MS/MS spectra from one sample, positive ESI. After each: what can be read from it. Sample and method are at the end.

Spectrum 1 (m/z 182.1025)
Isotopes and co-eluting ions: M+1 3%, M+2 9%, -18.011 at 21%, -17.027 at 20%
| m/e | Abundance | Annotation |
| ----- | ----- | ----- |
| 55.0551 | 30 |  |
| 58.9411 | 22 |  |
| 59.0501 | 370 | C3H7O+ |
| 61.0292 | 153 | C2H5O2+ |
| 72.0451 | 27 |  |
| 73.0655 | 36 |  |
| 77.9497 | 37 |  |
| 80.0508 | 33 |  |
| 83.0497 | 38 |  |
| 85.8745 | 25 |  |
| 87.0444 | 21 |  |
| 95.0609 | 103 |  |
| 96.0686 | 106 |  |
| 101.0603 | 1000 | C5H9O2+ (CH7NO3 lost) |
| 103.0395 | 71 | C4H7O3+ (C2H9NO2 lost) |
| 107.8889 | 27 |  |
| 108.0446 | 172 |  |
| 108.0816 | 23 |  |
| 109.0530 | 31 |  |
| 109.1367 | 20 |  |
| 110.0604 | 82 | C6H8NO+ (H8O4 lost) |
| 119.0706 | 118 | C5H11O3+ (CH5NO2 lost) |
| 122.0605 | 202 |  |
| 124.0396 | 185 |  |
| 136.0759 | 217 |  |
| 138.0550 | 25 |  |
| 139.0627 | 26 |  |
| 141.0660 | 777 |  |
| 147.0654 | 644 | C6H11O4+ (H2O + NH3 lost) |
| 164.0708 | 199 |  |
| 165.0759 | 357 | C6H13O5+ (NH3 lost) |
-> Ion formula C6H16NO5+; adduct and structure open. (p = 0.99). Retention time: 406 s.

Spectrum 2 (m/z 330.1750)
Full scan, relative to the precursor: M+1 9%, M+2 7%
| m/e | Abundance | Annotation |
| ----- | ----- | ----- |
| 57.0344 | 139 | C3H5O+ |
| 59.0500 | 143 | C3H7O+ |
| 67.0552 | 22 |  |
| 69.0343 | 167 | C4H5O+ |
| 81.0344 | 27 |  |
| 81.0706 | 21 |  |
| 84.0816 | 24 |  |
| 85.0291 | 133 | C4H5O2+ |
| 87.0446 | 134 | C4H7O2+ |
| 97.0290 | 299 | C5H5O2+ |
| 99.0451 | 26 |  |
| 113.0243 | 27 |  |
| 113.0601 | 318 | C6H9O2+ |
| 115.0397 | 97 | C5H7O3+ |
| 120.0814 | 81 |  |
| 125.0242 | 34 |  |
| 127.0393 | 73 | C6H7O3+ |
| 127.0763 | 24 |  |
| 143.0342 | 70 | C6H7O4+ |
| 143.0710 | 74 | C7H11O3+ |
| 155.0705 | 459 | C8H11O3+ |
| 166.0862 | 98 | C9H12NO2+ |
| 171.0661 | 29 |  |
| 172.0763 | 34 |  |
| 173.0809 | 789 | C8H13O4+ |
| 183.0657 | 96 | C9H11O4+ |
| 185.0812 | 31 |  |
| 191.0906 | 133 |  |
| 201.0752 | 150 | C9H13O5+ |
| 203.0917 | 194 | C9H15O5+ |
| 219.0873 | 80 | C9H15O6+ |
| 221.1019 | 224 | C9H17O6+ |
| 259.1188 | 71 | C12H19O6+ (H9NO3 lost) |
| 277.1284 | 231 | C12H21O7+ (2 H2O + NH3 lost) |
| 295.1387 | 1000 | C12H23O8+ (H2O + NH3 lost) |
-> Ion C12H28NO9+, likely [M+NH4]+ of C12H24O9; structure open. (p = 0.97). Retention time: 406 s.

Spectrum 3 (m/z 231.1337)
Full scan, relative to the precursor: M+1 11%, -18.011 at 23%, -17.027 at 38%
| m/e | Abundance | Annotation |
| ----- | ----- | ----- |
| 58.0660 | 62 | C3H8N+ |
| 70.0660 | 64 | C4H8N+ |
| 84.0815 | 91 | C5H10N+ |
| 88.0764 | 1000 | C4H10NO+ |
| 123.0917 | 138 | C7H11N2+ |
| 130.0653 | 52 | C9H8N+ |
| 143.0732 | 91 |  |
| 144.0807 | 35 |  |
| 158.0966 | 290 |  |
| 168.0809 | 36 |  |
| 168.1387 | 68 |  |
| 188.0707 | 97 |  |
| 213.1234 | 293 | C10H17N2O3+ (H2O lost) |
| 214.0861 | 141 |  |
| 231.1342 | 763 | precursor |
-> Ion formula probably C10H19N2O4+. (p = 0.67). Retention time: 407 s.

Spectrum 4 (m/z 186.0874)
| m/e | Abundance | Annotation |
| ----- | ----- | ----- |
| 55.0551 | 62 | C4H7+ |
| 56.0505 | 21 |  |
| 69.0454 | 35 |  |
| 82.0657 | 140 | C5H8N+ |
| 84.0814 | 21 |  |
| 114.0666 | 1000 | C4H8N3O+ (C3H4O2 lost) |
| 122.0601 | 42 |  |
| 126.0552 | 54 | C6H8NO2+ (CH4N2O lost) |
| 128.0709 | 537 | C6H10NO2+ (CH2N2O lost) |
| 140.0704 | 29 |  |
| 140.0817 | 205 | C6H10N3O+ (CH2O2 lost) |
| 140.1432 | 20 |  |
| 145.1053 | 58 |  |
| 168.0623 | 75 |  |
| 168.0795 | 93 |  |
| 186.0874 | 854 | precursor |
-> Ion formula C7H12N3O3+; adduct and structure open. (p = 0.98). Retention time: 411 s.

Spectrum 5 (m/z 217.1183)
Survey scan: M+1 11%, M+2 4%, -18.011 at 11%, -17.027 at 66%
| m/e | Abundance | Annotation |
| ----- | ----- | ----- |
| 56.0503 | 51 | C3H6N+ |
| 61.0293 | 55 | C2H5O2+ |
| 70.0660 | 117 | C4H8N+ |
| 74.0609 | 102 | C3H8NO+ |
| 95.0611 | 43 | C5H7N2+ |
| 96.0688 | 25 |  |
| 109.0765 | 556 | C6H9N2+ |
| 116.0710 | 289 | C5H10NO2+ |
| 121.0764 | 41 | C7H9N2+ (C2H8O4 lost) |
| 122.0844 | 37 |  |
| 129.1050 | 86 |  |
| 135.0922 | 33 |  |
| 139.0868 | 26 |  |
| 160.0975 | 43 | C7H14NO3+ (C2H3NO lost) |
| 169.0972 | 37 |  |
| 176.1143 | 30 |  |
| 181.0971 | 96 | C9H13N2O2+ (2 H2O lost) |
| 199.1079 | 1000 | C9H15N2O3+ (H2O lost) |
| 217.1185 | 793 | precursor |
-> Ion C9H17N2O4+, likely [M+H]+ of C9H16N2O4; structure open. (p = 0.92). Retention time: 412 s.

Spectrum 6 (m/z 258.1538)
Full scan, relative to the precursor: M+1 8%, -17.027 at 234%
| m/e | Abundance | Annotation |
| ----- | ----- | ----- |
| 57.0344 | 303 | C3H5O+ |
| 75.0449 | 299 | C3H7O2+ |
| 82.0658 | 26 |  |
| 87.0445 | 55 | C4H7O2+ |
| 93.0553 | 65 | C3H9O3+ |
| 101.0603 | 41 | C5H9O2+ |
| 119.0704 | 87 | C5H11O3+ |
| 131.0704 | 275 | C6H11O3+ |
| 149.0810 | 327 | C6H13O4+ |
| 167.0918 | 54 | C6H15O5+ (C3H9NO2 lost) |
| 223.1171 | 47 | C9H19O6+ (H2O + NH3 lost) |
| 241.1281 | 1000 | C9H21O7+ (NH3 lost) |
-> Ion C9H24NO7+, likely [M+NH4]+ of C9H20O7; structure open. Likely class: Glycerolipids. (p = 0.99). Retention time: 422 s.
Possible structures for C9H20O7 [M+NH4]+ (probability): 0.30 OCC(O)COCC(O)COCC(O)CO; 0.04 OCC(O)COCC(CO)OCC(O)CO; 0.66 none of these

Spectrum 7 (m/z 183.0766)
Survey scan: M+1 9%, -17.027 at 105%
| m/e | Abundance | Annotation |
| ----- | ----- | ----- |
| 56.0503 | 23 |  |
| 68.0502 | 31 |  |
| 92.0502 | 40 | C6H6N+ (C2H5NO3 lost) |
| 94.0656 | 64 | C6H8N+ (C2H3NO3 lost) |
| 95.0606 | 34 |  |
| 109.0764 | 27 |  |
| 110.0602 | 20 |  |
| 119.0608 | 51 | C7H7N2+ (CH2O2 + H2O lost) |
| 120.0687 | 32 |  |
| 137.0709 | 162 | C7H9N2O+ (CH2O2 lost) |
| 140.0704 | 65 | C7H10NO2+ (HNCO lost) |
| 165.0660 | 1000 | C8H9N2O2+ (H2O lost) |
| 183.0763 | 354 | precursor |
-> Ion C8H11N2O3+, likely [M+H]+ of C8H10N2O3; structure open. (p = 0.90). Retention time: 422 s.

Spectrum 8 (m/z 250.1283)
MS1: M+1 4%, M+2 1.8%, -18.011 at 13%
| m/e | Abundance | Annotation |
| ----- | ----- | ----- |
| 55.0552 | 46 |  |
| 69.0344 | 30 |  |
| 72.0816 | 111 |  |
| 82.0659 | 20 |  |
| 84.0815 | 59 | C5H10N+ |
| 85.0291 | 25 | C4H5O2+ |
| 86.0969 | 33 | C5H12N+ |
| 87.0321 | 87 |  |
| 114.0918 | 29 | C6H12NO+ |
| 131.0578 | 41 |  |
| 168.1021 | 54 | C9H14NO2+ (CH6O4 lost) |
| 186.1126 | 419 | C9H16NO3+ (CH2O2 + H2O lost) |
| 204.1232 | 242 | C9H18NO4+ (CH2O2 lost) |
| 214.1075 | 388 | C10H16NO4+ (2 H2O lost) |
| 232.1182 | 1000 | C10H18NO5+ (H2O lost) |
| 250.1296 | 137 | precursor |
-> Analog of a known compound (CC(C)CC(NC(C=O)C(O)C(O)C(O)CO)C(=O)O); mass difference -44.0262, -C2H4O. 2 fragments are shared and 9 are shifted. So [M+H]+ of C10H19NO6. Treat the relationship as a lead only. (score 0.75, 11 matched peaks). Retention time: 427 s.

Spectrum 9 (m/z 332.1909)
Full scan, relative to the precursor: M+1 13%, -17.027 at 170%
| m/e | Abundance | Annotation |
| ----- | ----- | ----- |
| 57.0344 | 227 | C3H5O+ |
| 75.0448 | 171 | C3H7O2+ |
| 103.0547 | 39 |  |
| 119.0707 | 38 |  |
| 120.0811 | 232 |  |
| 131.0703 | 153 | C6H11O3+ |
| 149.0810 | 126 | C6H13O4+ |
| 166.0863 | 277 | C9H12NO2+ |
| 167.0380 | 57 |  |
| 167.0913 | 121 |  |
| 223.1179 | 60 | C9H19O6+ |
| 315.1649 | 1000 | C12H27O9+ (NH3 lost) |
-> Ion formula C12H30NO9+; adduct and structure open. Another ion of the same compound would help confirm this. (p = 0.96). Retention time: 430 s.

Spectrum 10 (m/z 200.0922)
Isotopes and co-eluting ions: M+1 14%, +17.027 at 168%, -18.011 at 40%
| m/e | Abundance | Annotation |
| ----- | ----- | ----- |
| 52.8928 | 10 |  |
| 67.0549 | 12 | C5H7+ |
| 70.0659 | 9 | C4H8N+ |
| 77.9488 | 13 |  |
| 78.9599 | 11 |  |
| 78.9647 | 12 |  |
| 79.0842 | 10 |  |
| 80.0501 | 15 | C5H6N+ |
| 84.0449 | 12 | C4H6NO+ |
| 94.0659 | 11 | C6H8N+ |
| 107.8897 | 10 |  |
| 108.0445 | 22 | C6H6NO+ (C3H8O3 lost) |
| 109.0528 | 138 | C6H7NO+• |
| 110.0380 | 12 |  |
| 110.0603 | 47 | C6H8NO+ (C3H6O3 lost) |
| 122.0610 | 82 | C7H8NO+ (C2H6O3 lost) |
| 122.0963 | 11 | C8H12N+ (CH2O4 lost) |
| 124.0392 | 11 | C6H6NO2+ (C3H8O2 lost) |
| 126.0557 | 15 | C6H8NO2+ (C3H6O2 lost) |
| 134.0596 | 11 | C8H8NO+ (CH6O3 lost) |
| 136.0758 | 99 | C8H10NO+ (CH2O2 + H2O lost) |
| 138.0549 | 15 | C7H8NO2+ (C2H6O2 lost) |
| 140.0703 | 12 | C7H10NO2+ (C2H4O2 lost) |
| 146.0602 | 13 | C9H8NO+ (3 H2O lost) |
| 152.0707 | 12 | C8H10NO2+ (CH4O2 lost) |
| 154.0859 | 61 | C8H12NO2+ (CH2O2 lost) |
| 154.1227 | 48 |  |
| 159.0278 | 83 |  |
| 164.0705 | 36 | C9H10NO2+ (2 H2O lost) |
| 164.1055 | 12 |  |
| 174.1275 | 10 |  |
| 182.0806 | 143 | C9H12NO3+ (H2O lost) |
| 182.1177 | 14 |  |
| 183.0477 | 75 |  |
| 200.0913 | 1000 | precursor |
-> Ion C9H14NO4+, likely [M+H]+ of C9H13NO4; structure open. (p = 0.91). Retention time: 433 s.

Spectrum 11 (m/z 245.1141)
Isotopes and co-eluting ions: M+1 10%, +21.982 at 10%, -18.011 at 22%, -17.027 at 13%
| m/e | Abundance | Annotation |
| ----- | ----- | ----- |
| 56.0503 | 11 | C3H6N+ |
| 61.0293 | 16 | C2H5O2+ |
| 65.0395 | 16 | C5H5+ |
| 67.0550 | 10 | C5H7+ |
| 68.0503 | 36 | C4H6N+ |
| 70.0659 | 13 | C4H8N+ |
| 80.0501 | 15 | C5H6N+ |
| 84.0814 | 44 | C5H10N+ |
| 86.0971 | 10 | C5H12N+ |
| 92.0500 | 19 | C6H6N+ |
| 94.0660 | 11 | C6H8N+ |
| 106.0653 | 16 | C7H8N+ |
| 107.0606 | 11 | C6H7N2+ |
| 108.0687 | 61 | C6H8N2+• |
| 109.0766 | 14 | C6H9N2+ |
| 110.0601 | 13 | C6H8NO+ |
| 119.0601 | 12 | C7H7N2+ |
| 120.0683 | 70 | C7H8N2+• |
| 121.0767 | 96 | C7H9N2+ |
| 133.0760 | 40 | C8H9N2+ |
| 135.0558 | 16 | C7H7N2O+ |
| 137.0707 | 77 | C7H9N2O+ |
| 145.0763 | 12 | C9H9N2+ |
| 149.0708 | 36 | C8H9N2O+ (C2H8O4 lost) |
| 155.0812 | 109 | C7H11N2O2+ (C3H6O3 lost) |
| 161.0711 | 11 | C9H9N2O+ (CH8O4 lost) |
| 167.0817 | 162 | C8H11N2O2+ (C2H6O3 lost) |
| 173.0708 | 10 | C10H9N2O+ (H8O4 lost) |
| 179.0816 | 111 | C9H11N2O2+ (CH6O3 lost) |
| 181.1222 | 15 |  |
| 185.0928 | 16 | C8H13N2O3+ (C2H4O2 lost) |
| 191.0820 | 80 | C10H11N2O2+ (3 H2O lost) |
| 197.0924 | 34 | C9H13N2O3+ (CH4O2 lost) |
| 209.0924 | 151 | C10H13N2O3+ (2 H2O lost) |
| 227.1033 | 172 | C10H15N2O4+ (H2O lost) |
| 245.1131 | 1000 | precursor |
-> Ion C10H17N2O5+, likely [M+H]+ of C10H16N2O5; structure open. Likely class: Diazines. (p = 0.98). Retention time: 435 s.

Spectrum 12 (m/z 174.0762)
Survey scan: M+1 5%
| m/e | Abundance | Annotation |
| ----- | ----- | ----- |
| 56.0503 | 21 |  |
| 82.0658 | 274 | C5H8N+ (C2H4O4 lost) |
| 84.0451 | 281 | C4H6NO+ (C3H6O3 lost) |
| 110.0604 | 54 | C6H8NO+ (CH2O2 + H2O lost) |
| 128.0709 | 279 | C6H10NO2+ (CH2O2 lost) |
| 156.0656 | 1000 | C7H10NO3+ (H2O lost) |
| 174.0763 | 512 | precursor |
-> Ion C7H12NO4+, likely [M+H]+ of C7H11NO4; structure open. (p = 0.71). Retention time: 436 s.
Possible structures for C7H11NO4 [M+H]+ (probability): 0.17 1-(2-hydroxyethyl)-5-oxopyrrolidine-2-carboxylic acid, O=C(O)C1CCC(=O)N1CCO; 0.04 4-amino-5,6-dioxoheptanoic acid, CC(=O)C(=O)C(N)CCC(=O)O; 0.03 CC(=O)C(=O)NCCCC(=O)O (in silico); 0.76 none of these

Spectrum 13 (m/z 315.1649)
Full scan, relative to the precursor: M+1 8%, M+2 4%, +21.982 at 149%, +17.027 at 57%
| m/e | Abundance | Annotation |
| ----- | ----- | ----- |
| 57.0344 | 472 | C3H5O+ |
| 59.0501 | 28 | C3H7O+ |
| 75.0448 | 522 | C3H7O2+ |
| 83.0498 | 21 | C5H7O+ |
| 87.0447 | 78 | C4H7O2+ |
| 93.0552 | 78 | C3H9O3+ |
| 101.0602 | 60 | C5H9O2+ |
| 113.0601 | 33 | C6H9O2+ |
| 114.0665 | 15 |  |
| 119.0705 | 95 | C5H11O3+ |
| 129.0548 | 70 | C6H9O3+ |
| 131.0705 | 396 | C6H11O3+ |
| 149.0809 | 362 | C6H13O4+ |
| 167.0915 | 238 | C6H15O5+ |
| 205.1077 | 70 | C9H17O5+ |
| 223.1176 | 133 | C9H19O6+ (C3H8O3 lost) |
| 241.1277 | 50 | C9H21O7+ (C3H6O2 lost) |
| 297.1548 | 52 | C12H25O8+ (H2O lost) |
| 315.1647 | 1000 | precursor |
-> Ion formula C12H27O9+; adduct and structure open. Likely class: Glycerolipids. (p = 1.00). Retention time: 437 s.

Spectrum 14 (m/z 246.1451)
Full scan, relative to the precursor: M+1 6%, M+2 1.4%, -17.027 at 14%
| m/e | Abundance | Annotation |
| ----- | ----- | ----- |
| 55.0551 | 114 | C4H7+ |
| 56.0503 | 116 | C3H6N+ |
| 68.0505 | 20 |  |
| 72.0815 | 638 | C4H10N+ |
| 83.0610 | 287 | C4H7N2+ |
| 84.0450 | 685 | C4H6NO+ |
| 84.0816 | 32 |  |
| 86.0970 | 176 | C5H12N+ |
| 101.0717 | 21 |  |
| 118.0864 | 185 | C5H12NO2+ |
| 129.1023 | 57 | C6H13N2O+ |
| 130.0497 | 115 | C5H8NO3+ |
| 133.0611 | 34 |  |
| 147.0764 | 535 | C5H11N2O3+ (C5H9NO lost) |
| 154.0847 | 23 |  |
| 157.0981 | 25 |  |
| 183.1130 | 505 | C9H15N2O2+ (CH5NO2 lost) |
| 200.1286 | 64 |  |
| 211.1078 | 29 |  |
| 228.0854 | 99 |  |
| 228.1351 | 1000 | C10H18N3O3+ (H2O lost) |
| 229.1184 | 733 | C10H17N2O4+ (NH3 lost) |
| 246.1458 | 252 | precursor |
-> Ion C10H20N3O4+, likely [M+H]+ of C10H19N3O4; structure open. Likely class: Carboxylic acids and derivatives. (p = 0.97). Retention time: 438 s.
Possible structures for C10H19N3O4 [M+H]+ (probability): 0.45 Glutaminyl-Valine, CC(C)C(NC(=O)C(N)CCC(N)=O)C(=O)O; 0.55 none of these

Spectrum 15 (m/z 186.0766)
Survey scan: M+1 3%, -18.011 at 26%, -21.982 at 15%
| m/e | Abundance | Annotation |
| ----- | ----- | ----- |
| 53.0397 | 27 |  |
| 55.0551 | 100 | C4H7+ |
| 69.0456 | 20 |  |
| 70.0661 | 73 | C4H8N+ |
| 80.0505 | 57 | C5H6N+ |
| 82.0658 | 281 | C5H8N+ |
| 84.0816 | 26 |  |
| 87.0559 | 121 |  |
| 93.9477 | 18 |  |
| 94.0659 | 115 | C6H8N+ (C2H4O4 lost) |
| 96.0447 | 85 | C5H6NO+ (C3H6O3 lost) |
| 98.0607 | 19 |  |
| 109.0527 | 158 | C6H7NO+• |
| 110.0609 | 45 | C6H8NO+ (C2H4O3 lost) |
| 114.0663 | 102 |  |
| 115.0507 | 28 |  |
| 122.0603 | 881 | C7H8NO+ (CH2O2 + H2O lost) |
| 124.0398 | 24 |  |
| 125.0475 | 89 | C6H7NO2+• |
| 126.0553 | 53 | C6H8NO2+ (C2H4O2 lost) |
| 128.0709 | 839 | C6H10NO2+ (C2H2O2 lost) |
| 138.0549 | 478 | C7H8NO2+ (CH4O2 lost) |
| 140.0718 | 29 |  |
| 140.0820 | 73 |  |
| 140.1072 | 56 |  |
| 144.0658 | 50 | C6H10NO3+ (C2H2O lost) |
| 150.0552 | 346 | C8H8NO2+ (2 H2O lost) |
| 158.0931 | 60 |  |
| 168.0653 | 554 | C8H10NO3+ (H2O lost) |
| 186.0753 | 1000 | precursor |
-> Ion formula C8H12NO4+; adduct and structure open. (p = 0.98). Retention time: 439 s.

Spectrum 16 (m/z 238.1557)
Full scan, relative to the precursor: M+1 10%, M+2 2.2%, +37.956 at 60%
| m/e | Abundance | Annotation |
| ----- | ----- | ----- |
| 67.0551 | 19 | C5H7+ |
| 81.0581 | 12 |  |
| 82.0658 | 8 |  |
| 84.0813 | 51 | C5H10N+ |
| 85.0657 | 19 | C5H9O+ |
| 93.0581 | 9 |  |
| 94.0658 | 23 | C6H8N+ |
| 95.0735 | 21 |  |
| 96.0812 | 7 |  |
| 107.8862 | 7 |  |
| 108.0689 | 61 | C6H8N2+• |
| 108.0813 | 9 |  |
| 109.0764 | 84 | C6H9N2+ |
| 121.0763 | 63 | C7H9N2+ |
| 125.0478 | 7 |  |
| 135.0921 | 24 | C8H11N2+ |
| 147.0918 | 8 |  |
| 149.1077 | 21 | C9H13N2+ (C3H7NO2 lost) |
| 192.0664 | 7 |  |
| 193.1337 | 332 | C11H17N2O+ (CH3NO lost) |
| 220.0975 | 46 |  |
| 221.1288 | 27 | C12H17N2O2+ (NH3 lost) |
| 238.1553 | 1000 | precursor |
-> Ion formula C12H20N3O2+; adduct and structure open. Likely class: Carboxylic acids and derivatives. (p = 0.93). Retention time: 444 s.

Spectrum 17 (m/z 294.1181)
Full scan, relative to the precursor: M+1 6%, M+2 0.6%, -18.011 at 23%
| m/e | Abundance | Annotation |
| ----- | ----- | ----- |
| 53.0395 | 26 |  |
| 69.0342 | 58 |  |
| 70.0660 | 25 |  |
| 80.0502 | 20 | C5H6N+ |
| 81.0342 | 54 | C5H5O+ |
| 84.0450 | 107 | C4H6NO+ |
| 96.0450 | 266 | C5H6NO+ |
| 97.0290 | 43 | C5H5O2+ |
| 98.0606 | 81 | C5H8NO+ |
| 109.0290 | 42 | C6H5O2+ |
| 126.0552 | 239 | C6H8NO2+ |
| 138.0551 | 1000 | C7H8NO2+ |
| 144.0657 | 217 | C6H10NO3+ |
| 168.0656 | 411 | C8H10NO3+ |
| 186.0762 | 517 | C8H12NO4+ |
| 276.1081 | 502 | C11H18NO7+ (H2O lost) |
-> C11H19NO8, seen as [M+H]+. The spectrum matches N-Acetylmuramic Acid, CC(=O)NC1C(O)OC(CO)C(O)C1OC(C)C(=O)O (MSI level 2). Belongs to Organic oxygen compounds > Organooxygen compounds. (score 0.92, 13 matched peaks). Retention time: 447 s.

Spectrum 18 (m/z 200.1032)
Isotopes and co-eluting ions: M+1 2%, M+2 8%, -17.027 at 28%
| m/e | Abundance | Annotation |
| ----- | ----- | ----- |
| 69.0343 | 11 |  |
| 78.9125 | 12 |  |
| 78.9465 | 10 |  |
| 78.9521 | 10 |  |
| 83.0609 | 10 |  |
| 86.0610 | 30 | C4H8NO+ |
| 87.0447 | 107 | C4H7O2+ |
| 107.8724 | 10 |  |
| 111.0442 | 11 |  |
| 111.0560 | 31 | C5H7N2O+ (C3H7NO2 lost) |
| 114.0668 | 29 | C4H8N3O+ (C4H6O2 lost) |
| 137.0716 | 26 | C7H9N2O+ (CH5NO2 lost) |
| 154.0976 | 299 | C7H12N3O+ (CH2O2 lost) |
| 182.0929 | 467 | C8H12N3O2+ (H2O lost) |
| 183.0489 | 26 |  |
| 200.1038 | 1000 | precursor |
-> Ion C8H14N3O3+, likely [M+H]+ of C8H13N3O3; structure open. Likely class: Carboxylic acids and derivatives. (p = 0.96). Retention time: 450 s.
Possible structures for C8H13N3O3 [M+H]+ (probability): 0.20 4-(2-imino-3-methyl-5-oxoimidazolidin-1-yl)butanoic acid, CN1CC(=O)N(CCCC(=O)O)C1=N; 0.03 CN1CC(=O)NC1=NCCCC(=O)O (in silico); 0.77 none of these

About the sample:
Species: Homo sapiens
Mass spectrometer: Thermo Q Exactive HF hybrid Orbitrap
This injection: material: feces; clinical group: not peanut allergic (tolerant); allergic infant: Tolerant 8 yrs; chromatography: HILIC; SeQuant ZIC-pHILIC (150 x 2.1 mm,5um)
Study: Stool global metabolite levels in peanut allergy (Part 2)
